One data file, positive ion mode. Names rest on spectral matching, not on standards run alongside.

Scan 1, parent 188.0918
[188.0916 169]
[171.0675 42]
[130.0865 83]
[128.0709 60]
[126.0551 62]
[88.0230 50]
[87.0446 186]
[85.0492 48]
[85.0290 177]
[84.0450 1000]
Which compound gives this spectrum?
Composition C8H14NO4+; not identified further. Eluted at 0.0 min.
Peak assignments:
- 84.0450 = C4H6NO+
- 85.0290 = C4H5O2+
- 87.0446 = C4H7O2+
- 126.0551 = C6H8NO2+ loss of C2H6O2
- 128.0709 = C6H10NO2+ loss of C2H4O2
- 130.0865 = C6H12NO2+ loss of C2H2O2
- 188.0916 = precursor

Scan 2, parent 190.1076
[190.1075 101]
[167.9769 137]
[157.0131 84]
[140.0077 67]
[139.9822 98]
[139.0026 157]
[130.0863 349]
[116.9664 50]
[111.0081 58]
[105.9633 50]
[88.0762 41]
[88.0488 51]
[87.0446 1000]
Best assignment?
Composition C8H16NO4+; not identified further. Eluted at 0.7 min.
Peak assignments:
- 87.0446 = C4H7O2+
- 88.0762 = C4H10NO+
- 130.0863 = C6H12NO2+ loss of C2H4O2
- 190.1075 = precursor

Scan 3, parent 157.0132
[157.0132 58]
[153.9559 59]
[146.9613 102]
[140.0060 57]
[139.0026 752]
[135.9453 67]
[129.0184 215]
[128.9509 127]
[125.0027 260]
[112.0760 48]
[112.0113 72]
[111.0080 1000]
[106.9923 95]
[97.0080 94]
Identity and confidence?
Composition C6H5O5+; not identified further. Eluted at 0.8 min.
Peak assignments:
- 111.0080 = C5H3O3+ loss of CH2O2
- 129.0184 = C5H5O4+ loss of CO
- 157.0132 = precursor
Candidates, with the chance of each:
- Citric acid, O=C(O)CC(O)(CC(=O)O)C(=O)O as [M+H-2H2O]+: 0.30
- 2-(2,5-dioxofuran-3-yl)acetic acid, O=C(O)CC1=CC(=O)OC1=O as [M+H]+: 0.17
- 2,6-dioxo-3H-pyran-5-carboxylic acid, O=C1CC=C(C(=O)O)C(=O)O1 as [M+H]+: 0.09
- O=C1C=C(C(=O)O)CC(=O)O1 as [M+H]+: 0.08
- 2-(3-hydroxy-5-oxofuran-2-ylidene)acetic acid, O=C(O)C=C1OC(=O)C=C1O as [M+H]+: 0.03
- something else: 0.33

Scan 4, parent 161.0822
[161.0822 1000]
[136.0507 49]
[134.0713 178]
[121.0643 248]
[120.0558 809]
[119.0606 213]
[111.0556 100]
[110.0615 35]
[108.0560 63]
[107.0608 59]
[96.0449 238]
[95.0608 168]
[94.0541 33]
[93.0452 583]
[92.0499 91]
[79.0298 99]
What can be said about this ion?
Composition C8H9N4+; not identified further. Eluted at 0.5 min.
Peak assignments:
- 79.0298 = C4H3N2+ loss of C4H6N2
- 92.0499 = C6H6N+ loss of C2H3N3
- 93.0452 = C5H5N2+ loss of C3H4N2
- 95.0608 = C5H7N2+ loss of C3H2N2
- 107.0608 = C6H7N2+ loss of C2H2N2
- 108.0560 = C5H6N3+ loss of C3H3N
- 119.0606 = C7H7N2+ loss of CH2N2
- 120.0558 = C6H6N3+ loss of C2H3N
- 121.0643 = C6H7N3+•
- 134.0713 = C7H8N3+ loss of HCN
- 161.0822 = precursor

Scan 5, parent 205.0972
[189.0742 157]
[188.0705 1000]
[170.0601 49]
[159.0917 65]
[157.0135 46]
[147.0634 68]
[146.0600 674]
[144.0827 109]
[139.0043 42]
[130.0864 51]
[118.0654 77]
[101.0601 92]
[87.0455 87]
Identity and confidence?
[M+H]+ of C11H12N2O2. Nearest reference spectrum Tryptophan, NC(Cc1c[nH]c2ccccc12)C(=O)O; the fit is partial, so an isomer is as likely. Alternative with the same formula: O=C(O)CNCc1c[nH]c2ccccc12. Eluted at 0.7 min.
Peak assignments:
- 118.0654 = C8H8N+ loss of C3H5NO2
- 146.0600 = C9H8NO+ loss of C2H5NO
- 159.0917 = C10H11N2+ loss of CH2O2
- 170.0601 = C11H8NO+ loss of H2O + NH3
- 188.0705 = C11H10NO2+ loss of NH3

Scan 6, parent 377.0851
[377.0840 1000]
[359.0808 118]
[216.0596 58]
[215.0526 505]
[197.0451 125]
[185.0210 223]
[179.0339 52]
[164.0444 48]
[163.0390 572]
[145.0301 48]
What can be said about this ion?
Neutral formula C16H18O9 ([M+Na]+); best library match Chlorogenic Acid, SMILES O=C(C=Cc1ccc(O)c(O)c1)OC1CC(O)(C(=O)O)CC(O)C1O. The spectrum does not separate it from Cryptochlorogenic acid (O=C(C=Cc1ccc(O)c(O)c1)OC1C(O)CC(O)(C(=O)O)CC1O). Eluted at 0.7 min.
Peak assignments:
- 163.0390 = C9H7O3+
- 179.0339 = C9H7O4+
- 185.0210 = C9H6NaO3+
- 197.0451 = C9H9O5+
- 215.0526 = C7H12NaO6+
- 377.0840 = precursor

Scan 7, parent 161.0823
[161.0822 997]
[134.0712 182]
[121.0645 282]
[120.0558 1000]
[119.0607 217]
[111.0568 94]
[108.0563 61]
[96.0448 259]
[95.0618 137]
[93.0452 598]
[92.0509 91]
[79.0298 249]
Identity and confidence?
Composition C8H9N4+; not identified further. Eluted at 0.2 min.
Peak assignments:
- 79.0298 = C4H3N2+ loss of C4H6N2
- 93.0452 = C5H5N2+ loss of C3H4N2
- 108.0563 = C5H6N3+ loss of C3H3N
- 119.0607 = C7H7N2+ loss of CH2N2
- 120.0558 = C6H6N3+ loss of C2H3N
- 121.0645 = C6H7N3+•
- 134.0712 = C7H8N3+ loss of HCN
- 161.0822 = precursor

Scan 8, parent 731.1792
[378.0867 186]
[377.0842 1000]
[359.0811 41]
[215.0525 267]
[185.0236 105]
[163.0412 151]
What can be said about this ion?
Composition C32H36NaO18+; not identified further. Eluted at 0.9 min.
Peak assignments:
- 215.0525 = C7H12NaO6+
- 377.0842 = C16H18NaO9+

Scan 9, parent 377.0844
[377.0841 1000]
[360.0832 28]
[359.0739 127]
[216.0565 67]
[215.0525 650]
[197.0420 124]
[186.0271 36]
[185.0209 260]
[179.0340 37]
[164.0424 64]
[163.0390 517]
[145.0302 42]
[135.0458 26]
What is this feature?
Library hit: Chlorogenic Acid; C16H18O9; [M+Na]+; O=C(C=Cc1ccc(O)c(O)c1)OC1CC(O)(C(=O)O)CC(O)C1O. The spectrum does not separate it from Cryptochlorogenic acid (O=C(C=Cc1ccc(O)c(O)c1)OC1C(O)CC(O)(C(=O)O)CC1O). May be an in-source fragment of scan 8. Eluted at 1.0 min.
Peak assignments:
- 163.0390 = C9H7O3+
- 185.0209 = C9H6NaO3+
- 197.0420 = C7H10NaO5+
- 215.0525 = C7H12NaO6+
- 359.0739 = C16H16NaO8+ loss of H2O
- 377.0841 = precursor

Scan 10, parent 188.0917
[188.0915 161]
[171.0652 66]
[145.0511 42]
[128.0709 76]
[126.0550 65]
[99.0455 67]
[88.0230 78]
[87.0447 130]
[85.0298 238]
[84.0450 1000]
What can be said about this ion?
Composition C8H14NO4+; not identified further. Eluted at 0.2 min.
Peak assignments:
- 84.0450 = C4H6NO+
- 87.0447 = C4H7O2+
- 126.0550 = C6H8NO2+ loss of C2H6O2
- 128.0709 = C6H10NO2+ loss of C2H4O2
- 171.0652 = C8H11O4+ loss of NH3
- 188.0915 = precursor

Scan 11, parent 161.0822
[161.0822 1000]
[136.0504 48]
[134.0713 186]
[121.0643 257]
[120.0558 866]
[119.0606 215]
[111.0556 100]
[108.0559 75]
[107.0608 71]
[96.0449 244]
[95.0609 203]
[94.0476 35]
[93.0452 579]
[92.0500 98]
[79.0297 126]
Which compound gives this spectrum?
Composition C8H9N4+; not identified further. Eluted at 0.3 min.
Peak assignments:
- 79.0297 = C4H3N2+ loss of C4H6N2
- 92.0500 = C6H6N+ loss of C2H3N3
- 93.0452 = C5H5N2+ loss of C3H4N2
- 95.0609 = C5H7N2+ loss of C3H2N2
- 107.0608 = C6H7N2+ loss of C2H2N2
- 108.0559 = C5H6N3+ loss of C3H3N
- 119.0606 = C7H7N2+ loss of CH2N2
- 120.0558 = C6H6N3+ loss of C2H3N
- 121.0643 = C6H7N3+•
- 134.0713 = C7H8N3+ loss of HCN
- 161.0822 = precursor

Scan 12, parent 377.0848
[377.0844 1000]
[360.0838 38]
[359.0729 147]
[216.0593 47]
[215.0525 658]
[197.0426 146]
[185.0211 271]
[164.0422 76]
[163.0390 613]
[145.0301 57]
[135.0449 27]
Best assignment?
Chlorogenic Acid, C16H18O9, [M+Na]+, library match (level 2). SMILES O=C(C=Cc1ccc(O)c(O)c1)OC1CC(O)(C(=O)O)CC(O)C1O The spectrum does not separate it from Cryptochlorogenic acid (O=C(C=Cc1ccc(O)c(O)c1)OC1C(O)CC(O)(C(=O)O)CC1O). Eluted at 0.8 min.
Peak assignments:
- 163.0390 = C9H7O3+
- 185.0211 = C9H6NaO3+
- 197.0426 = C7H10NaO5+
- 215.0525 = C7H12NaO6+
- 359.0729 = C16H16NaO8+ loss of H2O
- 377.0844 = precursor

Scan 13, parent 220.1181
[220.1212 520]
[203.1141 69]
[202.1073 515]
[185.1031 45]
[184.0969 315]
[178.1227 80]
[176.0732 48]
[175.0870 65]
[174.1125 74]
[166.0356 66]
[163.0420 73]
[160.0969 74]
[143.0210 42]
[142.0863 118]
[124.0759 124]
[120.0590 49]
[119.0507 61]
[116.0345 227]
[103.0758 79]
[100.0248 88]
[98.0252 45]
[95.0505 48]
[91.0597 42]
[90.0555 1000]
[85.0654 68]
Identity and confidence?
Level 3: C9H17NO5 | [M+H]+ | pantothenic acid or isomer | CC(C)(CO)C(O)C(=O)NCCC(=O)O. Eluted at 0.6 min.
Peak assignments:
- 85.0654 = C5H9O+
- 90.0555 = C3H8NO2+
- 103.0758 = C5H11O2+
- 116.0345 = C4H6NO3+
- 124.0759 = C7H10NO+ loss of C2H8O4
- 142.0863 = C7H12NO2+ loss of C2H6O3
- 160.0969 = C7H14NO3+ loss of C2H4O2
- 174.1125 = C8H16NO3+ loss of CH2O2
- 184.0969 = C9H14NO3+ loss of 2 H2O
- 202.1073 = C9H16NO4+ loss of H2O

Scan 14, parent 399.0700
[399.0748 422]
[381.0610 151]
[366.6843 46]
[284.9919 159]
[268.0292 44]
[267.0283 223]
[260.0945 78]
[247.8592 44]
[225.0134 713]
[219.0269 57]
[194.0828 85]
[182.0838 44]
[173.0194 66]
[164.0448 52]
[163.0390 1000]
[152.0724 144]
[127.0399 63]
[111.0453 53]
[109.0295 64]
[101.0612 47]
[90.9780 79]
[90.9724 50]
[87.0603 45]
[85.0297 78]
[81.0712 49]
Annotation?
C18H15ClF3N2O3+ fits the precursor and fragments; [M+H]+ of C18H14ClF3N2O3. Structure not assigned. Eluted at 1.0 min.
Peak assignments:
- 87.0603 = C5H8F+
- 111.0453 = C3H8FO3+
- 127.0399 = C6H7O3+
- 152.0724 = C5H11FNO3+
- 163.0390 = C9H7O3+
- 219.0269 = C9H6F3O3+
- 225.0134 = C8H8ClF2O3+
- 381.0610 = C18H13ClF3N2O2+ loss of H2O
- 399.0748 = precursor

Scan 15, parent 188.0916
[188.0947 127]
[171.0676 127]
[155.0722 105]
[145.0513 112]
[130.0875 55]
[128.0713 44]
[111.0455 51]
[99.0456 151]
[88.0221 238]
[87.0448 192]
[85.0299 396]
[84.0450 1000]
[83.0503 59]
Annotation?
Composition C8H14NO4+; not identified further. Eluted at 0.3 min.
Peak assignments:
- 84.0450 = C4H6NO+
- 87.0448 = C4H7O2+
- 128.0713 = C6H10NO2+ loss of C2H4O2
- 130.0875 = C6H12NO2+ loss of C2H2O2

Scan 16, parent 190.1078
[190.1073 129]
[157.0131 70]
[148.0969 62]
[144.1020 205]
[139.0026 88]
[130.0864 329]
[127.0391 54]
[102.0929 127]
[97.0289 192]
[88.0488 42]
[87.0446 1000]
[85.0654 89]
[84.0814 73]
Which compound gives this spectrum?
Composition C8H16NO4+; not identified further. Eluted at 0.5 min.
Peak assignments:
- 84.0814 = C5H10N+
- 85.0654 = C5H9O+
- 87.0446 = C4H7O2+
- 97.0289 = C5H5O2+ loss of C3H11NO2
- 127.0391 = C6H7O3+ loss of C2H9NO
- 130.0864 = C6H12NO2+ loss of C2H4O2
- 144.1020 = C7H14NO2+ loss of CH2O2
- 148.0969 = C6H14NO3+ loss of C2H2O
- 190.1073 = precursor

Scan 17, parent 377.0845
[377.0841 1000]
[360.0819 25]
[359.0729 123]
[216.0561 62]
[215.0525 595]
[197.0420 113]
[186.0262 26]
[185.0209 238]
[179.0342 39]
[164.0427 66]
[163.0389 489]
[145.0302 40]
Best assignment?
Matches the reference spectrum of Chlorogenic Acid. Formula C16H18O9, ion [M+Na]+, structure O=C(C=Cc1ccc(O)c(O)c1)OC1CC(O)(C(=O)O)CC(O)C1O. Alternative with the same formula: Cryptochlorogenic acid (O=C(C=Cc1ccc(O)c(O)c1)OC1C(O)CC(O)(C(=O)O)CC1O). Eluted at 0.9 min.
Peak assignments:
- 163.0389 = C9H7O3+
- 179.0342 = C9H7O4+
- 185.0209 = C9H6NaO3+
- 197.0420 = C7H10NaO5+
- 215.0525 = C7H12NaO6+
- 359.0729 = C16H16NaO8+ loss of H2O
- 377.0841 = precursor

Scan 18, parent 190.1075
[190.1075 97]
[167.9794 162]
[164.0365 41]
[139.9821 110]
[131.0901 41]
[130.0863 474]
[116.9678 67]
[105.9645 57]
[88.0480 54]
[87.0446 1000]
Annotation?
Composition C8H16NO4+; not identified further. Eluted at 0.9 min.
Peak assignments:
- 87.0446 = C4H7O2+
- 130.0863 = C6H12NO2+ loss of C2H4O2
- 190.1075 = precursor

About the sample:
Sample origin: Zea mays
Mass spectrometer: Q-Exactive
Study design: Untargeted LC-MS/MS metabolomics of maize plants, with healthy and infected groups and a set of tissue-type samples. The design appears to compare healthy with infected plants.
Method: Q-Exactive LC-MS/MS
Health: healthy
Title: 3D-Maize I
Tags: Maize, Metabolomics, LC-MS/MS
